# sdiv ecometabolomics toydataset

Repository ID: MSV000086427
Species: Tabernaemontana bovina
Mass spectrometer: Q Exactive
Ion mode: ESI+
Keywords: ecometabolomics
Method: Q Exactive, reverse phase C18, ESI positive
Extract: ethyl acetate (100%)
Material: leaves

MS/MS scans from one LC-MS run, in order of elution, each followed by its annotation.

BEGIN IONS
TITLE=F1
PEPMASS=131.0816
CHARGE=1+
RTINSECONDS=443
57.0708 5 C4H9+ loss of CH2N2O2
58.0742 5
74.0972 7
75.1004 5
85.0767 100 C4H9N2+ loss of CH2O2
88.0048 10
97.0100 14
100.0762 9
END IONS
Likely formula C5H10N2O2 ([M+H]+, ion C5H11N2O2+). Likely class: Carboxylic acids and derivatives. Confidence 0.92.
Ranked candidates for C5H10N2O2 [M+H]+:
1-amino-l-proline, NN1CCCC1C(=O)O (0.08)
O=C(O)C1CCCNN1 (0.06)
piperazine-2-carboxylic acid, O=C(O)C1CNCCN1 (0.04)
other (0.82)

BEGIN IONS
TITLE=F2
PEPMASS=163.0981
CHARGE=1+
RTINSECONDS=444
54.0349 40 C3H4N+
79.0551 5 C6H7+ loss of C2H4N4
81.0456 62 C4H5N2+ loss of C4H6N2
82.0534 74
95.0499 5
95.0611 12 C5H7N2+ loss of C3H4N2
105.0451 3
120.0557 3
122.0717 100 C6H8N3+ loss of C2H3N
123.0795 54 C6H9N3+•
133.0287 23
135.0443 21
136.0872 33 C7H10N3+ loss of HCN
140.0820 15
163.0980 87 precursor
END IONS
Ion formula C8H11N4+; adduct and structure open. Confidence 1.00.

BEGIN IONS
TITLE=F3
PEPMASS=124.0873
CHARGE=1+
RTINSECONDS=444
54.0349 1 C3H4N+ loss of C3H6N2
56.0505 2 C3H6N+ loss of C3H4N2
68.0506 1
80.0504 1
81.0457 12 C4H5N2+ loss of C2H5N
82.0535 1
83.0613 21 C4H7N2+ loss of C2H3N
95.0612 1
96.0689 1
97.0767 2 C5H9N2+ loss of HCN
107.0610 4 C6H7N2+ loss of NH3
124.0874 100 precursor
END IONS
Ion formula C6H10N3+; adduct and structure open. Confidence 1.00.
